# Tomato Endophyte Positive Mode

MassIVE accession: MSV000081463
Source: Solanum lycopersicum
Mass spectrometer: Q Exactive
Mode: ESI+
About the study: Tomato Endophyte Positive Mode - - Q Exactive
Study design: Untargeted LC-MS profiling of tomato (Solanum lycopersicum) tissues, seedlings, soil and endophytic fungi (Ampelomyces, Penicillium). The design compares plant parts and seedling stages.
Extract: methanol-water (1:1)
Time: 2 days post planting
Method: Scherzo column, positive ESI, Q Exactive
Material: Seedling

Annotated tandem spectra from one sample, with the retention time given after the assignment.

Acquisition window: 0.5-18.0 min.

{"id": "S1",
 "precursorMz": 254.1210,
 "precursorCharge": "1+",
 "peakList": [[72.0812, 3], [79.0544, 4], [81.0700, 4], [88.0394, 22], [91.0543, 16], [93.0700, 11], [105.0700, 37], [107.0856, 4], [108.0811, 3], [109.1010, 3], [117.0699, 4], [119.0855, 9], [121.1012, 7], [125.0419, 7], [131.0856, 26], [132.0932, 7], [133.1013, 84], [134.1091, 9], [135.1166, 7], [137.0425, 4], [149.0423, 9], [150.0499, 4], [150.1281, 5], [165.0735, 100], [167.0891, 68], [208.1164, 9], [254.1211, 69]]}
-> The ion is C13H20NO2S+. Likely class: Carboxylic acids and derivatives. RT = 474 s.
Annotated peaks: m/z 88.0394 C3H6NO2+ (C10H14S lost) | m/z 91.0543 C7H7+ (C6H13NO2S lost) | m/z 93.0700 C7H9+ (C6H11NO2S lost) | m/z 105.0700 C8H9+ (C5H11NO2S lost) | m/z 107.0856 C8H11+ (C5H9NO2S lost) | m/z 117.0699 C9H9+ (C4H11NO2S lost) | m/z 119.0855 C9H11+ (C4H9NO2S lost) | m/z 121.1012 C9H13+ (C4H7NO2S lost) | m/z 125.0419 C7H9S+ (C6H11NO2 lost) | m/z 131.0856 C10H11+ (C3H9NO2S lost) | m/z 133.1013 C10H13+ (C3H7NO2S lost) | m/z 135.1166 C10H15+ (C3H5NO2S lost) | m/z 149.0423 C9H9S+ (C4H11NO2 lost) | m/z 150.1281 C10H16N+ (C3H4O2S lost) | m/z 165.0735 C10H13S+ (C3H7NO2 lost) | m/z 167.0891 C10H15S+ (C3H5NO2 lost) | m/z 208.1164 C12H18NS+ (CH2O2 lost) | m/z 254.1211 C13H20NO2S+ (precursor)

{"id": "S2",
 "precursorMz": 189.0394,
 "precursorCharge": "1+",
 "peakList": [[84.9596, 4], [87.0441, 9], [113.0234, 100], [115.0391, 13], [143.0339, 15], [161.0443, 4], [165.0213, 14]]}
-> The ion is C7H9O6+. RT = 422 s.
Annotated peaks: m/z 87.0441 C4H7O2+ (C3H2O4 lost) | m/z 113.0234 C5H5O3+ (C2H4O3 lost) | m/z 115.0391 C5H7O3+ (C2H2O3 lost) | m/z 143.0339 C6H7O4+ (CH2O2 lost) | m/z 161.0443 C6H9O5+ (CO lost)

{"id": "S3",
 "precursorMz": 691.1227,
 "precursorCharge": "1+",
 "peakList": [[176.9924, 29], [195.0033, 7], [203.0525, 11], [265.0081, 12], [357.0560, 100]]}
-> C18H38NaO22P2+; most likely C9H19O11P as [2M+Na]+. No structure assigned. Likely class: Glycerophospholipids. This ion alone may not settle the call. RT = 255 s.
Annotated peaks: m/z 176.9924 C3H7NaO5P+ | m/z 195.0033 C3H9NaO6P+ | m/z 203.0525 C6H12NaO6+ | m/z 265.0081 C6H11NaO8P+ | m/z 357.0560 C9H19NaO11P+

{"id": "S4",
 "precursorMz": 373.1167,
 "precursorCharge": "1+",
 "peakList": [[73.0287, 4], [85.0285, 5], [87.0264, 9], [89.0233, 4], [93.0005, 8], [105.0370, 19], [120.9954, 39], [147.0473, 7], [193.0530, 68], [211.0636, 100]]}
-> C13H25O10S+; most likely C13H24O10S as [M+H]+. No structure assigned. RT = 286 s.
Annotated peaks: m/z 85.0285 C4H5O2+ | m/z 87.0264 C4H7S+ | m/z 89.0233 C3H5O3+ | m/z 93.0005 C2H5O2S+ | m/z 105.0370 C4H9OS+ | m/z 120.9954 C3H5O3S+ | m/z 147.0473 C6H11O2S+ | m/z 193.0530 C7H13O4S+ (C6H12O6 lost) | m/z 211.0636 C7H15O5S+ (C6H10O5 lost)

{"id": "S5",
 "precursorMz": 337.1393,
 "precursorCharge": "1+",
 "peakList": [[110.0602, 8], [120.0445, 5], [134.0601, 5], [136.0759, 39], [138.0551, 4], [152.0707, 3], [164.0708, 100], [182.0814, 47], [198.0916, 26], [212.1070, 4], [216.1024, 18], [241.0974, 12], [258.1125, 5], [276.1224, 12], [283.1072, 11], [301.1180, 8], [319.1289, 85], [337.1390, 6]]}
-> The ion is C16H21N2O6+. RT = 455 s.
Annotated peaks: m/z 110.0602 C6H8NO+ | m/z 120.0445 C7H6NO+ | m/z 134.0601 C8H8NO+ | m/z 136.0759 C8H10NO+ | m/z 138.0551 C7H8NO2+ (C9H13NO4 lost) | m/z 164.0708 C9H10NO2+ (C7H11NO4 lost) | m/z 182.0814 C9H12NO3+ (C7H9NO3 lost) | m/z 198.0916 C13H12NO+ (C3H9NO5 lost) | m/z 216.1024 C13H14NO2+ (C3H7NO4 lost) | m/z 241.0974 C14H13N2O2+ (C2H8O4 lost) | m/z 258.1125 C15H16NO3+ (CH5NO3 lost) | m/z 276.1224 C15H18NO4+ (CH3NO2 lost) | m/z 283.1072 C16H15N2O3+ (3 H2O lost) | m/z 301.1180 C16H17N2O4+ (2 H2O lost) | m/z 319.1289 C16H19N2O5+ (H2O lost) | m/z 337.1390 C16H21N2O6+ (precursor)

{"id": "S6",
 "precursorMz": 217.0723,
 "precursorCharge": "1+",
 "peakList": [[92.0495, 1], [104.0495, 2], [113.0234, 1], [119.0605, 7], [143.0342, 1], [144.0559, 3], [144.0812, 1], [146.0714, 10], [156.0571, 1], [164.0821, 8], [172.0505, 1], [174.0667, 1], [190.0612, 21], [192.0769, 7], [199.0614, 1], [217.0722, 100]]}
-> C10H9N4O2+; most likely C10H8N4O2 as [M+H]+. No structure assigned. Likely class: Pteridines and derivatives. RT = 464 s.
Annotated peaks: m/z 104.0495 C7H6N+ (C3H3N3O2 lost) | m/z 119.0605 C7H7N2+ (C3H2N2O2 lost) | m/z 144.0559 C8H6N3+ (C2H3NO2 lost) | m/z 146.0714 C8H8N3+ (C2HNO2 lost) | m/z 172.0505 C9H6N3O+ (CH3NO lost) | m/z 174.0667 C9H8N3O+ (HNCO lost) | m/z 190.0612 C9H8N3O2+ (HCN lost) | m/z 199.0614 C10H7N4O+ (H2O lost) | m/z 217.0722 C10H9N4O2+ (precursor)

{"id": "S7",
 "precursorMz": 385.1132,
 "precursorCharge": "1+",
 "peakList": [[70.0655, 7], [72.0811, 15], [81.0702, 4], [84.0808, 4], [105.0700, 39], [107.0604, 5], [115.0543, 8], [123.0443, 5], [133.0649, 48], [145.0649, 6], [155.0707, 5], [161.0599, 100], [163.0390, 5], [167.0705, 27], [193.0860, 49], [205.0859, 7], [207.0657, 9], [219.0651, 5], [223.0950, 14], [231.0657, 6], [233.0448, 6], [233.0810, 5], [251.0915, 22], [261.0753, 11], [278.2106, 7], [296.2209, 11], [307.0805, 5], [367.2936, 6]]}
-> C17H21O10+; most likely C17H20O10 as [M+H]+. No structure assigned. RT = 479 s.
Annotated peaks: m/z 81.0702 C6H9+ | m/z 105.0700 C8H9+ | m/z 115.0543 C9H7+ | m/z 123.0443 C7H7O2+ | m/z 133.0649 C9H9O+ | m/z 145.0649 C10H9O+ | m/z 155.0707 C8H11O3+ | m/z 161.0599 C10H9O2+ | m/z 163.0390 C9H7O3+ | m/z 167.0705 C9H11O3+ | m/z 193.0860 C11H13O3+ (C6H8O7 lost) | m/z 205.0859 C12H13O3+ (C5H8O7 lost) | m/z 207.0657 C11H11O4+ (C6H10O6 lost) | m/z 219.0651 C12H11O4+ (C5H10O6 lost) | m/z 231.0657 C13H11O4+ (C4H10O6 lost) | m/z 233.0448 C12H9O5+ (C5H12O5 lost) | m/z 233.0810 C13H13O4+ (C4H8O6 lost) | m/z 251.0915 C13H15O5+ (C4H6O5 lost) | m/z 261.0753 C14H13O5+ (C3H8O5 lost) | m/z 307.0805 C15H15O7+ (C2H6O3 lost)

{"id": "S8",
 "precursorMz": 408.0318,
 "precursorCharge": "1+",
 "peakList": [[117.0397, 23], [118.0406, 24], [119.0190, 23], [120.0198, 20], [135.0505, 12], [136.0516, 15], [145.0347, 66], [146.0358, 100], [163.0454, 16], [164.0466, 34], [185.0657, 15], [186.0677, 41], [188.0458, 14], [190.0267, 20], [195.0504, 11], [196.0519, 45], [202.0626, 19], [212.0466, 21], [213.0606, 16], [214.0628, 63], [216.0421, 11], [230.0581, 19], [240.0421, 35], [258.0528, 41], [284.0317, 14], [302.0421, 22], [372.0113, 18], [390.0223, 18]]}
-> Formula only (level 4): C14H7F2N7O4S, [M+H]+. RT = 352 s.
Annotated peaks: m/z 230.0581 C9H5FN7+ (C5H3FO4S lost) | m/z 390.0223 C14H6F2N7O3S+ (H2O lost)

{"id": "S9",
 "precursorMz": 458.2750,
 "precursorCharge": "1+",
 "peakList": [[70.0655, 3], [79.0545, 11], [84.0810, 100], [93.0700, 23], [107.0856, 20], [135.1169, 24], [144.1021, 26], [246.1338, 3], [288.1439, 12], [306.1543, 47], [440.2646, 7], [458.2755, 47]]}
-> Ion formula probably C23H40NO8+. RT = 477 s.
Annotated peaks: m/z 79.0545 C6H7+ | m/z 84.0810 C5H10N+ | m/z 93.0700 C7H9+ | m/z 107.0856 C8H11+ | m/z 135.1169 C10H15+ | m/z 144.1021 C7H14NO2+ | m/z 288.1439 C13H22NO6+ (C10H18O2 lost) | m/z 306.1543 C13H24NO7+ (C10H16O lost) | m/z 440.2646 C23H38NO7+ (H2O lost) | m/z 458.2755 C23H40NO8+ (precursor)

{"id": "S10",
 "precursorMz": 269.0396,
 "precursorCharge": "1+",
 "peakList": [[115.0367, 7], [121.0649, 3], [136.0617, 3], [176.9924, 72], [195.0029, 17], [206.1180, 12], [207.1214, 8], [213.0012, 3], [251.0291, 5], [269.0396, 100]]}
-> C6H15NaO8P+; most likely C6H15O8P as [M+Na]+. No structure assigned. RT = 308 s.
Annotated peaks: m/z 115.0367 C3H8NaO3+ (C3H7O5P lost) | m/z 176.9924 C3H7NaO5P+ (C3H8O3 lost) | m/z 195.0029 C3H9NaO6P+ (C3H6O2 lost) | m/z 251.0291 C6H13NaO7P+ (H2O lost) | m/z 269.0396 C6H15NaO8P+ (precursor)
Possible structures for C6H15O8P [M+Na]+ (probability): glycero-3-phospho-(1'-glycerol), O=P(O)(OCC(O)CO)OCC(O)CO, p=0.51 | bis(1,3-dihydroxypropan-2-yl) hydrogen phosphate, O=P(O)(OC(CO)CO)OC(CO)CO, p=0.07 | O=P(O)(OCC(O)CO)OC(CO)CO, p=0.04 | none of these, p=0.38

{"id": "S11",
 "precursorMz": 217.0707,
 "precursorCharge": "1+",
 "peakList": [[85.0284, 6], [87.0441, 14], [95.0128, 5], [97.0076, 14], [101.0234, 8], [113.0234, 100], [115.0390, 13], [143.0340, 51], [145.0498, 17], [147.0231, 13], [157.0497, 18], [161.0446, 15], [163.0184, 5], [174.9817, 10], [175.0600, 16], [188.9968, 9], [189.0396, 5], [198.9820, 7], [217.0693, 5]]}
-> The ion is C9H13O6+. RT = 365 s.
Annotated peaks: m/z 85.0284 C4H5O2+ (C5H8O4 lost) | m/z 87.0441 C4H7O2+ (C5H6O4 lost) | m/z 95.0128 C5H3O2+ (C4H10O4 lost) | m/z 101.0234 C4H5O3+ (C5H8O3 lost) | m/z 113.0234 C5H5O3+ (C4H8O3 lost) | m/z 115.0390 C5H7O3+ (C4H6O3 lost) | m/z 143.0340 C6H7O4+ (C3H6O2 lost) | m/z 145.0498 C6H9O4+ (C3H4O2 lost) | m/z 157.0497 C7H9O4+ (C2H4O2 lost) | m/z 161.0446 C6H9O5+ (C3H4O lost) | m/z 175.0600 C7H11O5+ (C2H2O lost) | m/z 189.0396 C7H9O6+ (C2H4 lost) | m/z 217.0693 C9H13O6+ (precursor)

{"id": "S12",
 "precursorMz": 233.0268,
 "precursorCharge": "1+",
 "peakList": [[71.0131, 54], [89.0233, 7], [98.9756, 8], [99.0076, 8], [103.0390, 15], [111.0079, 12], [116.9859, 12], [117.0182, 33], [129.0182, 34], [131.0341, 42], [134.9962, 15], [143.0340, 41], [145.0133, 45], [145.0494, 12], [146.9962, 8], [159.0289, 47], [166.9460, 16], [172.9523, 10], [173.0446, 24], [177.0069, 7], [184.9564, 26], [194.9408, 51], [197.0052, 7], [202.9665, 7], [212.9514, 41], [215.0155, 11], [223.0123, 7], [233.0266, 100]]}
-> The ion is C6H10NaO8+. RT = 223 s.
Annotated peaks: m/z 71.0131 C3H3O2+ (C3H7NaO6 lost) | m/z 89.0233 C3H5O3+ (C3H5NaO5 lost) | m/z 99.0076 C4H3O3+ (C2H7NaO5 lost) | m/z 103.0390 C4H7O3+ (C2H3NaO5 lost) | m/z 111.0079 C5H3O3+ (CH7NaO5 lost) | m/z 117.0182 C4H5O4+ (C2H5NaO4 lost) | m/z 129.0182 C5H5O4+ (CH5NaO4 lost) | m/z 131.0341 C5H7O4+ (CH3NaO4 lost) | m/z 145.0133 C5H5O5+ (CH5NaO3 lost) | m/z 159.0289 C6H7O5+ (H3NaO3 lost) | m/z 215.0155 C6H8NaO7+ (H2O lost) | m/z 233.0266 C6H10NaO8+ (precursor)

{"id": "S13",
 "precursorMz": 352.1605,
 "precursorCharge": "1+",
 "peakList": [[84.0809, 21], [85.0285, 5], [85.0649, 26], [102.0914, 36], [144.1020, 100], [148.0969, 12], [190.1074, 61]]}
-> The ion is best explained as C14H26NO9+. RT = 368 s.
Annotated peaks: m/z 85.0285 C4H5O2+ | m/z 85.0649 C5H9O+ | m/z 190.1074 C8H16NO4+ (C6H10O5 lost)

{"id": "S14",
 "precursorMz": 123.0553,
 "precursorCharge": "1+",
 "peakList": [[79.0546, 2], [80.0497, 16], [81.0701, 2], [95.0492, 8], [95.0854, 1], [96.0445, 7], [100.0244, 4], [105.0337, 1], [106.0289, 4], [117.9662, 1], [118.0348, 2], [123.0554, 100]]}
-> The ion is C6H7N2O+. Likely class: Pyridines and derivatives. RT = 239 s.
Annotated peaks: m/z 80.0497 C5H6N+ (HNCO lost) | m/z 96.0445 C5H6NO+ (HCN lost) | m/z 106.0289 C6H4NO+ (NH3 lost) | m/z 123.0554 C6H7N2O+ (precursor)

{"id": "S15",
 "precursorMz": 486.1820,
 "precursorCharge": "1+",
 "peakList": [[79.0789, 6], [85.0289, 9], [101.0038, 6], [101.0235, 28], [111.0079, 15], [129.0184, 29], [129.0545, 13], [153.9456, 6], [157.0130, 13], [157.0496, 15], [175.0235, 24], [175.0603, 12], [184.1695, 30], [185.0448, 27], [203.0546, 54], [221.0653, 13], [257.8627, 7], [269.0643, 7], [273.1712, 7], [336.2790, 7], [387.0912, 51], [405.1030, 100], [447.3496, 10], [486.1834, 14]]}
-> The ion is C18H32NO14+. RT = 384 s.
Annotated peaks: m/z 85.0289 C4H5O2+ | m/z 101.0235 C4H5O3+ | m/z 111.0079 C5H3O3+ | m/z 129.0184 C5H5O4+ | m/z 129.0545 C6H9O3+ | m/z 157.0130 C6H5O5+ | m/z 157.0496 C7H9O4+ | m/z 175.0235 C6H7O6+ | m/z 175.0603 C7H11O5+ | m/z 184.1695 C11H22NO+ | m/z 185.0448 C8H9O5+ | m/z 203.0546 C8H11O6+ | m/z 221.0653 C8H13O7+ | m/z 387.0912 C16H19O11+ (C2H13NO3 lost) | m/z 405.1030 C16H21O12+ (C2H11NO2 lost) | m/z 486.1834 C18H32NO14+ (precursor)

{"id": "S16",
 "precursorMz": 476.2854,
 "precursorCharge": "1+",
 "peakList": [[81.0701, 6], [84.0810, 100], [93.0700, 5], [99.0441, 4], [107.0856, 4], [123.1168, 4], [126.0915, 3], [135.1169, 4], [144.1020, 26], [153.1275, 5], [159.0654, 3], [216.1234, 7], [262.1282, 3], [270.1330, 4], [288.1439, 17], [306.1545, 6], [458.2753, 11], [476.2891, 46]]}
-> Ion formula probably C23H42NO9+. RT = 473 s.
Annotated peaks: m/z 81.0701 C6H9+ | m/z 84.0810 C5H10N+ | m/z 93.0700 C7H9+ | m/z 123.1168 C9H15+ | m/z 135.1169 C10H15+ | m/z 144.1020 C7H14NO2+ | m/z 153.1275 C10H17O+ | m/z 216.1234 C10H18NO4+ | m/z 288.1439 C13H22NO6+ (C10H20O3 lost) | m/z 306.1545 C13H24NO7+ (C10H18O2 lost) | m/z 458.2753 C23H40NO8+ (H2O lost) | m/z 476.2891 C23H42NO9+ (precursor)

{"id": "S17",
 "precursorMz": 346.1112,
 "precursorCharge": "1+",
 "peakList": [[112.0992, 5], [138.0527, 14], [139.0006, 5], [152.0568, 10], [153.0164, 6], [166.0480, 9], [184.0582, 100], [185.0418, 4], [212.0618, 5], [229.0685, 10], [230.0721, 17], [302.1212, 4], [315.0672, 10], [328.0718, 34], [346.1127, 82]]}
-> C12H21NNaO9+; most likely C12H21NO9 as [M+Na]+. No structure assigned. RT = 178 s.
Annotated peaks: m/z 138.0527 C5H9NNaO2+ | m/z 139.0006 C4H4NaO4+ | m/z 153.0164 C5H6NaO4+ (C7H15NO5 lost) | m/z 166.0480 C6H9NNaO3+ (C6H12O6 lost) | m/z 184.0582 C6H11NNaO4+ (C6H10O5 lost) | m/z 229.0685 C8H14NaO6+ (C4H7NO3 lost) | m/z 346.1127 C12H21NNaO9+ (precursor)

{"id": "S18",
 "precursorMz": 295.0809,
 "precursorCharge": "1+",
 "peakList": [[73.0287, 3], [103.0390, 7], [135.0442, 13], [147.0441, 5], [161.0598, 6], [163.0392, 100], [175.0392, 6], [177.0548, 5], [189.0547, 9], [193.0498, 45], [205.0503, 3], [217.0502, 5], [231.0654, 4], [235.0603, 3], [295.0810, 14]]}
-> The ion is C14H15O7+. RT = 456 s.
Annotated peaks: m/z 103.0390 C4H7O3+ (C10H8O4 lost) | m/z 135.0442 C8H7O2+ (C6H8O5 lost) | m/z 147.0441 C9H7O2+ (C5H8O5 lost) | m/z 161.0598 C10H9O2+ (C4H6O5 lost) | m/z 163.0392 C9H7O3+ (C5H8O4 lost) | m/z 175.0392 C10H7O3+ (C4H8O4 lost) | m/z 177.0548 C10H9O3+ (C4H6O4 lost) | m/z 189.0547 C11H9O3+ (C3H6O4 lost) | m/z 193.0498 C10H9O4+ (C4H6O3 lost) | m/z 217.0502 C12H9O4+ (C2H6O3 lost) | m/z 295.0810 C14H15O7+ (precursor)
